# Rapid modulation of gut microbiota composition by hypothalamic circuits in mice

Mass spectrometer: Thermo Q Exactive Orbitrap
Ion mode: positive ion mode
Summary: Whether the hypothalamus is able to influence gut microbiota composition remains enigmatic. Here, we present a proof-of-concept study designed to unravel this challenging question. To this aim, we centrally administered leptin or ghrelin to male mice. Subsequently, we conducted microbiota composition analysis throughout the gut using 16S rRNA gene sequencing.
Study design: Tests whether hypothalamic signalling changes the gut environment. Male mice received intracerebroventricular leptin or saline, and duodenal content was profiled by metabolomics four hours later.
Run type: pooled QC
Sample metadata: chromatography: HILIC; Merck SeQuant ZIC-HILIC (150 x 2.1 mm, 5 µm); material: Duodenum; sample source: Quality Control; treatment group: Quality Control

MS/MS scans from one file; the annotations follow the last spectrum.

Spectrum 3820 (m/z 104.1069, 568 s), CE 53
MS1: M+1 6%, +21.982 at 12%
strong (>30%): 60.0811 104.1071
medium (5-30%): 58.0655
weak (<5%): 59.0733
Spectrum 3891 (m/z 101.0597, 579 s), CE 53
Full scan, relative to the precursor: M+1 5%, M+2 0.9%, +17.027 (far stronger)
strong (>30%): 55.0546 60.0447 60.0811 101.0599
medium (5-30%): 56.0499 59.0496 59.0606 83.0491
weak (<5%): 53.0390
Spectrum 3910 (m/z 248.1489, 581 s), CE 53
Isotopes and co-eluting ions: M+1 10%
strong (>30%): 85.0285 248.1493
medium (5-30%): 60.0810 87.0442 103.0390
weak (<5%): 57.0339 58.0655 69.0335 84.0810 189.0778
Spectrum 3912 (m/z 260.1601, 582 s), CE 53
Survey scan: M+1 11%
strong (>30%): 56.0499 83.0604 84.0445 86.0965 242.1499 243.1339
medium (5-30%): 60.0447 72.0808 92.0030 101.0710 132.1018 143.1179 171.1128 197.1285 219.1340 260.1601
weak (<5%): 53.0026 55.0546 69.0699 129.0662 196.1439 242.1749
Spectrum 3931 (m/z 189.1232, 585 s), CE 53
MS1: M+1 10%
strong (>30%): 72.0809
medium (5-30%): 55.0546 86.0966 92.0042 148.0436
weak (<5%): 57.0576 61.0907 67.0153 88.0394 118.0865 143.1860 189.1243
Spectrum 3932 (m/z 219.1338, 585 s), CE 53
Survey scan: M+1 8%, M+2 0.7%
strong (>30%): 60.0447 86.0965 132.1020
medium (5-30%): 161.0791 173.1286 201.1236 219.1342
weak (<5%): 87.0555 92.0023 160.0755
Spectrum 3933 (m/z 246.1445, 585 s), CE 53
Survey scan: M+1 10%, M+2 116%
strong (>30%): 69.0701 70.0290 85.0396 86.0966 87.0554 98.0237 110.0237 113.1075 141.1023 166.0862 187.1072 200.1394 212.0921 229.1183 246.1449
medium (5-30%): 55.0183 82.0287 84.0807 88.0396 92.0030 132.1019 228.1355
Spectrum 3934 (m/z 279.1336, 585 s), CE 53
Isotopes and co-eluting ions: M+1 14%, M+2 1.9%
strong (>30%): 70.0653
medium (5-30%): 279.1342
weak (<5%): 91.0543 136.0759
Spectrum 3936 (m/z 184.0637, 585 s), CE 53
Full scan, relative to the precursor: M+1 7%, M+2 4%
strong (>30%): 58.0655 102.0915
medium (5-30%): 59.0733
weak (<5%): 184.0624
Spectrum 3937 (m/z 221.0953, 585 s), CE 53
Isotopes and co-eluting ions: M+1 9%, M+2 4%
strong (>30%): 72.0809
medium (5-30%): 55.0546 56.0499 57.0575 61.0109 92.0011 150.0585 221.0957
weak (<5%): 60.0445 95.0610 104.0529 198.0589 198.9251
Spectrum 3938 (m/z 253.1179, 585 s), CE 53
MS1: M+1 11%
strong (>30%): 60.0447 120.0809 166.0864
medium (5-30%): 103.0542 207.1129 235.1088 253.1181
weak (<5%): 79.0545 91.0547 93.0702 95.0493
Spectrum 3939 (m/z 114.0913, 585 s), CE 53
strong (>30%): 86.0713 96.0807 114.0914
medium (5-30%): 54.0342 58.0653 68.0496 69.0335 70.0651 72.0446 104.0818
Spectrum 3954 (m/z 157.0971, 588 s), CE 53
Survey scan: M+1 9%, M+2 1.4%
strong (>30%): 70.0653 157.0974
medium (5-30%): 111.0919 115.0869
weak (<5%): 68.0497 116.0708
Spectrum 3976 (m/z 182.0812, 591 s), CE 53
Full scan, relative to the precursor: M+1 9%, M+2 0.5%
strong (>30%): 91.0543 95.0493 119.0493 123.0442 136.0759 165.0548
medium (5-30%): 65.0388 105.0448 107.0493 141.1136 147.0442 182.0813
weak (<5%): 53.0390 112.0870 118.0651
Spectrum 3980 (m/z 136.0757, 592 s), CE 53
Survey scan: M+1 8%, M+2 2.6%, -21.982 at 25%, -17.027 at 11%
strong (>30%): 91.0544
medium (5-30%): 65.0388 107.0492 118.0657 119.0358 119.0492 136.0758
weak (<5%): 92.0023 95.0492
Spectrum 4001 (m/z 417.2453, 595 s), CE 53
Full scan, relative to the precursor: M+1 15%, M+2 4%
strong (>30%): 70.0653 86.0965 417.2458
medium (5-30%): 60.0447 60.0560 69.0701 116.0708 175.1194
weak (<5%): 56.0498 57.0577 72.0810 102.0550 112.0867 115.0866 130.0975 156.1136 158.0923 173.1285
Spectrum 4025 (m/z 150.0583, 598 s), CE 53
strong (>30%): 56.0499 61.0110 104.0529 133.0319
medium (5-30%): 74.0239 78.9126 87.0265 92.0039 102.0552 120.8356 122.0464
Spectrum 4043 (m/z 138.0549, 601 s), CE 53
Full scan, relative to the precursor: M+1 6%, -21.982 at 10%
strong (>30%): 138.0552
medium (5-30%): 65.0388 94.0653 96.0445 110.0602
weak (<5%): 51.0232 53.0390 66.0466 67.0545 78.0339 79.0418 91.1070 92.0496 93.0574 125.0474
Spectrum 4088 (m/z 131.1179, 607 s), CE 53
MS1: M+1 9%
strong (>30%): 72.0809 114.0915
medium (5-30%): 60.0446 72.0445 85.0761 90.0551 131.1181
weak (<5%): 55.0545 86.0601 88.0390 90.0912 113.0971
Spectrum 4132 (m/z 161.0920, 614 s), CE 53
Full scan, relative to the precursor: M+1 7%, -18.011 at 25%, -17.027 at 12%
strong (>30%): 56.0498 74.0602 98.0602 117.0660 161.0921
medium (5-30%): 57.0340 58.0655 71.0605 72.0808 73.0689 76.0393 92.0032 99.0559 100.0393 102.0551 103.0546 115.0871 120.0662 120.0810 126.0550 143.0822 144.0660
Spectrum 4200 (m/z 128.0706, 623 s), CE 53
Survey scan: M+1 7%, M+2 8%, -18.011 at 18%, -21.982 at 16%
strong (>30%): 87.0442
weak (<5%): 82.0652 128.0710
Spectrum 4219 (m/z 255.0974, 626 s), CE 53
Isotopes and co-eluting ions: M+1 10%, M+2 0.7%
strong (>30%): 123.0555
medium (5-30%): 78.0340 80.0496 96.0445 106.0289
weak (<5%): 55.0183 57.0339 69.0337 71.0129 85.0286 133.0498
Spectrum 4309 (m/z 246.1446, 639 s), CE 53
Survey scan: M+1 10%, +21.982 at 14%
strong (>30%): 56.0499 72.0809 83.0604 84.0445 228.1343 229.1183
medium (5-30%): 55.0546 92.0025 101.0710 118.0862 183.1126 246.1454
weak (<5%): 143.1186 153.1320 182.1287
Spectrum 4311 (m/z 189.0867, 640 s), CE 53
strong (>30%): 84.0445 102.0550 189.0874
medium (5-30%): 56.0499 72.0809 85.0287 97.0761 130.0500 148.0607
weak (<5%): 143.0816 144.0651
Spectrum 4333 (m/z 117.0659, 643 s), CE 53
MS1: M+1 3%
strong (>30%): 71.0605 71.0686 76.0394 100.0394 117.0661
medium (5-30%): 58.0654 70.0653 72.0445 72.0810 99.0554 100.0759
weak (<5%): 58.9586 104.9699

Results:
3820 (104.1069): Choline, C[N+](C)(C)CCO; C5H14NO, [M]+. No standard was run.
Peaks:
m/z 104.1071 C5H14NO+ (precursor)
m/z 60.0811 C3H10N+ protonated trimethylamine
m/z 58.0655 C3H8N+ dimethyliminium
Candidates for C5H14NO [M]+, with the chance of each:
Choline, C[N+](C)(C)CCO 0.92
none of these 0.08
3891 (101.0597): Likely formula C5H8O2 ([M+H]+, ion C5H9O2+).
Peaks:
m/z 101.0599 C5H9O2+ (precursor)
m/z 83.0491 C5H7O+
m/z 59.0496 C3H7O+
m/z 55.0546 C4H7+
m/z 53.0390 C4H5+
Candidates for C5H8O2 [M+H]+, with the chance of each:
5-valerolactone, O=C1CCCCO1 0.38
4-pentenoic acid, C=CCCC(=O)O 0.12
Gamma-Valerolactone, CC1CCC(=O)O1 0.07
none of these 0.43
3910 (248.1489): Fragments are those of a acylcarnitine. Mass fits CAR 4:0;O, C11H21NO5, as [M+H]+. The places of the oxygens and of any double bond are not determined.
Peaks:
m/z 248.1493 C11H22NO5+ (precursor)
m/z 103.0390 C4H7O3+
m/z 87.0442 C4H7O2+
m/z 85.0285 C4H5O2+
m/z 60.0810 C3H10N+
m/z 57.0339 C3H5O+
3912 (260.1601): Likely formula C11H21N3O4 ([M+H]+, ion C11H22N3O4+).
Peaks:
m/z 260.1601 C11H22N3O4+ (precursor)
m/z 243.1339 C11H19N2O4+
m/z 242.1499 C11H20N3O3+
m/z 219.1340 C9H19N2O4+
m/z 197.1285 C10H17N2O2+
m/z 196.1439 C10H18N3O+
m/z 171.1128 C8H15N2O2+
m/z 143.1179 C7H15N2O+
m/z 132.1018 C6H14NO2+
m/z 101.0710 C4H9N2O+
m/z 86.0965 C5H12N+
m/z 84.0445 C4H6NO+
m/z 83.0604 C4H7N2+
m/z 72.0808 C4H10N+
m/z 60.0447 C2H6NO+
m/z 56.0499 C3H6N+
Candidates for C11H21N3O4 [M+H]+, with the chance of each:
Gln-Ile, CCC(C)C(NC(=O)C(N)CCC(N)=O)C(=O)O 0.10
Gln-Leu, CC(C)CC(NC(=O)C(N)CCC(N)=O)C(=O)O 0.06
none of these 0.84
3931 (189.1232): Likely formula C8H16N2O3 ([M+H]+, ion C8H17N2O3+). Estimated probability 0.97.
Peaks:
m/z 189.1243 C8H17N2O3+ (precursor)
m/z 86.0966 C5H12N+
m/z 72.0809 C4H10N+
m/z 55.0546 C4H7+
Candidates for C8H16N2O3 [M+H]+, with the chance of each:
Val-L-Ala, CC(NC(=O)C(N)C(C)C)C(=O)O 0.29
none of these 0.71
3932 (219.1338): Level 2: Serylleucine | C9H18N2O4 | [M+H]+ | CC(C)CC(NC(=O)C(N)CO)C(=O)O Regioisomers cannot be ruled out by MS2.
Peaks:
m/z 219.1342 C9H19N2O4+ (precursor)
m/z 201.1236 C9H17N2O3+
m/z 173.1286 C8H17N2O2+
m/z 132.1020 C6H14NO2+
m/z 87.0555 C3H7N2O+
m/z 86.0965 C5H12N+
m/z 60.0447 C2H6NO+
3933 (246.1445): Likely formula C10H19N3O4 ([M+H]+, ion C10H20N3O4+).
Peaks:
m/z 246.1449 C10H20N3O4+ (precursor)
m/z 229.1183 C10H17N2O4+
m/z 228.1355 C10H18N3O3+
m/z 200.1394 C9H18N3O2+
m/z 187.1072 C8H15N2O3+
m/z 166.0862 C9H12NO2+
m/z 141.1023 C7H13N2O+
m/z 132.1019 C6H14NO2+
m/z 113.1075 C6H13N2+
m/z 110.0237 C5H4NO2+
m/z 98.0237 C4H4NO2+
m/z 88.0396 C3H6NO2+
m/z 87.0554 C3H7N2O+
m/z 86.0966 C5H12N+
m/z 85.0396 C3H5N2O+
m/z 84.0807 C5H10N+
m/z 82.0287 C4H4NO+
m/z 70.0290 C3H4NO+
m/z 69.0701 C5H9+
m/z 55.0183 C3H3O+
Candidates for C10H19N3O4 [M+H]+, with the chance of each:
Asparaginyl-Isoleucine, CCC(C)C(NC(=O)C(N)CC(N)=O)C(=O)O 0.18
Asn-Leu, CC(C)CC(NC(=O)C(N)CC(N)=O)C(=O)O 0.04
none of these 0.78
3934 (279.1336): Likely formula C14H18N2O4 ([M+H]+, ion C14H19N2O4+). Estimated probability 0.99.
Peaks:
m/z 279.1342 C14H19N2O4+ (precursor)
m/z 70.0653 C4H8N+
Candidates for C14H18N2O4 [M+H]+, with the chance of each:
prolyltyrosine, O=C(O)C(Cc1ccc(O)cc1)NC(=O)C1CCCN1 0.46
none of these 0.54
3936 (184.0637): Ion formula C5H14NO4S+; adduct and structure open.
Peaks:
m/z 184.0624 C5H14NO4S+ (precursor)
m/z 102.0915 C5H12NO+
m/z 58.0655 C3H8N+
3937 (221.0953): Likely formula C8H16N2O3S ([M+H]+, ion C8H17N2O3S+).
Peaks:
m/z 221.0957 C8H17N2O3S+ (precursor)
m/z 150.0585 C5H12NO2S+
m/z 104.0529 C4H10NS+
m/z 72.0809 C4H10N+
m/z 61.0109 C2H5S+
m/z 56.0499 C3H6N+
m/z 55.0546 C4H7+
Candidates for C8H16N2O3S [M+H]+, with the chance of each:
Val-Cys, CC(C)C(N)C(=O)NC(CS)C(=O)O 0.20
none of these 0.80
3938 (253.1179): Ser-phe, NC(CO)C(=O)NC(Cc1ccccc1)C(=O)O or a close isomer (C12H16N2O4, [M+H]+).
Peaks:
m/z 253.1181 C12H17N2O4+ (precursor)
m/z 235.1088 C12H15N2O3+
m/z 207.1129 C11H15N2O2+
m/z 166.0864 C9H12NO2+
m/z 120.0809 C8H10N+
m/z 103.0542 C8H7+
m/z 93.0702 C7H9+
m/z 60.0447 C2H6NO+
Candidates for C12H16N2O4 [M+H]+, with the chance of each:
Ser-phe, NC(CO)C(=O)NC(Cc1ccccc1)C(=O)O 0.91
none of these 0.09
3939 (114.0913): Ion formula C6H12NO+; adduct and structure open. Estimated probability 0.96.
Peaks:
m/z 114.0914 C6H12NO+ (precursor)
m/z 96.0807 C6H10N+
m/z 72.0446 C3H6NO+
m/z 70.0651 C4H8N+
m/z 69.0335 C4H5O+
m/z 68.0496 C4H6N+
m/z 58.0653 C3H8N+
m/z 54.0342 C3H4N+
3954 (157.0971): Likely formula C7H12N2O2 ([M+H]+, ion C7H13N2O2+).
Peaks:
m/z 157.0974 C7H13N2O2+ (precursor)
m/z 115.0869 C5H11N2O+
m/z 111.0919 C6H11N2+
m/z 70.0653 C4H8N+
Candidates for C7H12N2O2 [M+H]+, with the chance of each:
4-Homoectoine, CC1=NCCCC(C(=O)O)N1 0.18
none of these 0.82
3976 (182.0812): Tyrosine, C9H11NO3, [M+H]+, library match (level 2). SMILES NC(Cc1ccc(O)cc1)C(=O)O.
Peaks:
m/z 182.0813 C9H12NO3+ (precursor)
m/z 165.0548 C9H9O3+
m/z 147.0442 C9H7O2+
m/z 136.0759 C8H10NO+ tyrosine immonium
m/z 123.0442 C7H7O2+
m/z 119.0493 C8H7O+
m/z 118.0651 C8H8N+
m/z 107.0493 C7H7O+ hydroxybenzyl
m/z 95.0493 C6H7O+ from *c1ccc(O)cc1
m/z 91.0543 C7H7+ benzyl/tropylium
m/z 65.0388 C5H5+
3980 (136.0757): Ion formula C8H10NO+; adduct and structure open. May be an in-source fragment.
Peaks:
m/z 136.0758 C8H10NO+ (precursor)
m/z 119.0492 C8H7O+
m/z 118.0657 C8H8N+
m/z 107.0492 C7H7O+
m/z 91.0544 C7H7+
m/z 65.0388 C5H5+
4001 (417.2453): Likely formula C17H32N6O6 ([M+H]+, ion C17H33N6O6+).
Peaks:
m/z 417.2458 C17H33N6O6+ (precursor)
m/z 175.1194 C6H15N4O2+
m/z 158.0923 C6H12N3O2+
m/z 130.0975 C5H12N3O+
m/z 116.0708 C5H10NO2+
m/z 86.0965 C5H12N+
m/z 70.0653 C4H8N+
m/z 69.0701 C5H9+
m/z 60.0447 C2H6NO+
4025 (150.0583): C5H11NO2S, seen as [M+H]+. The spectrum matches Methionine, CSCCC(N)C(=O)O (MSI level 2).
Peaks:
m/z 133.0319 C5H9O2S+
m/z 104.0529 C4H10NS+
m/z 102.0552 C4H8NO2+
m/z 87.0265 C4H7S+
m/z 74.0239 C2H4NO2+
m/z 61.0110 C2H5S+
m/z 56.0499 C3H6N+
4043 (138.0549): Ion formula C7H8NO2+; adduct and structure open.
Peaks:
m/z 138.0552 C7H8NO2+ (precursor)
m/z 110.0602 C6H8NO+
m/z 96.0445 C5H6NO+
m/z 94.0653 C6H8N+
m/z 93.0574 C6H7N+•
m/z 92.0496 C6H6N+
m/z 78.0339 C5H4N+
m/z 67.0545 C5H7+
m/z 65.0388 C5H5+
m/z 53.0390 C4H5+
4088 (131.1179): [M+H]+, C6H14N2O, CC(=O)NCCCCN, N-acetylputrescine [level 2].
Peaks:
m/z 131.1181 C6H15N2O+ (precursor)
m/z 114.0915 C6H12NO+
m/z 72.0809 C4H10N+ from *CCCCN
m/z 72.0445 C3H6NO+
m/z 60.0446 C2H6NO+
m/z 55.0545 C4H7+
4132 (161.0920): Likely formula C6H12N2O3 ([M+H]+, ion C6H13N2O3+). Likely class: Carboxylic acids and derivatives.
Peaks:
m/z 161.0921 C6H13N2O3+ (precursor)
m/z 144.0660 C6H10NO3+
m/z 143.0822 C6H11N2O2+
m/z 126.0550 C6H8NO2+
m/z 120.0662 C4H10NO3+
m/z 117.0660 C4H9N2O2+
m/z 115.0871 C5H11N2O+
m/z 102.0551 C4H8NO2+
m/z 100.0393 C4H6NO2+
m/z 99.0559 C4H7N2O+
m/z 98.0602 C5H8NO+
m/z 76.0393 C2H6NO2+
m/z 74.0602 C3H8NO+
m/z 72.0808 C4H10N+
m/z 71.0605 C3H7N2+
m/z 58.0655 C3H8N+
m/z 57.0340 C3H5O+
m/z 56.0498 C3H6N+
4200 (128.0706): Ion formula C6H10NO2+; adduct and structure open.
Peaks:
m/z 128.0710 C6H10NO2+ (precursor)
m/z 87.0442 C4H7O2+
4219 (255.0974): Level 2: Nicotinamide riboside | C11H15N2O5 | [M]+ | NC(=O)c1ccc[n+](C2OC(CO)C(O)C2O)c1 A positional isomer or stereoisomer could give the same spectrum.
Peaks:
m/z 123.0555 C6H7N2O+
m/z 106.0289 C6H4NO+
m/z 96.0445 C5H6NO+
m/z 85.0286 C4H5O2+
m/z 80.0496 C5H6N+
m/z 78.0340 C5H4N+
m/z 71.0129 C3H3O2+
m/z 69.0337 C4H5O+
m/z 57.0339 C3H5O+
m/z 55.0183 C3H3O+
4309 (246.1446): Likely formula C10H19N3O4 ([M+H]+, ion C10H20N3O4+). Estimated probability 0.99.
Peaks:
m/z 246.1454 C10H20N3O4+ (precursor)
m/z 229.1183 C10H17N2O4+
m/z 228.1343 C10H18N3O3+
m/z 183.1126 C9H15N2O2+
m/z 182.1287 C9H16N3O+
m/z 118.0862 C5H12NO2+
m/z 101.0710 C4H9N2O+
m/z 84.0445 C4H6NO+
m/z 83.0604 C4H7N2+
m/z 72.0809 C4H10N+
m/z 56.0499 C3H6N+
m/z 55.0546 C4H7+
Candidates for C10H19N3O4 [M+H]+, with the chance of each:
Glutaminyl-Valine, CC(C)C(NC(=O)C(N)CCC(N)=O)C(=O)O 0.45
none of these 0.55
4311 (189.0867): Likely formula C7H12N2O4 ([M+H]+, ion C7H13N2O4+). Estimated probability 0.95.
Peaks:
m/z 189.0874 C7H13N2O4+ (precursor)
m/z 148.0607 C5H10NO4+
m/z 144.0651 C6H10NO3+
m/z 143.0816 C6H11N2O2+
m/z 130.0500 C5H8NO3+
m/z 102.0550 C4H8NO2+
m/z 97.0761 C5H9N2+
m/z 85.0287 C4H5O2+
m/z 84.0445 C4H6NO+
m/z 72.0809 C4H10N+
m/z 56.0499 C3H6N+
Candidates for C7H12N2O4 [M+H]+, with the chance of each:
2-(1-aminoethylideneamino)pentanedioic acid, CC(N)=NC(CCC(=O)O)C(=O)O 0.27
2-(ethyldiazenyl)pentanedioic acid, CCN=NC(CCC(=O)O)C(=O)O 0.10
2-(methyliminomethylamino)pentanedioic acid, CN=CNC(CCC(=O)O)C(=O)O 0.08
none of these 0.55
4333 (117.0659): Ion formula C4H9N2O2+; adduct and structure open.
Peaks:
m/z 117.0661 C4H9N2O2+ (precursor)
m/z 100.0394 C4H6NO2+
m/z 99.0554 C4H7N2O+
m/z 76.0394 C2H6NO2+
m/z 72.0445 C3H6NO+
m/z 71.0605 C3H7N2+
m/z 58.0654 C3H8N+
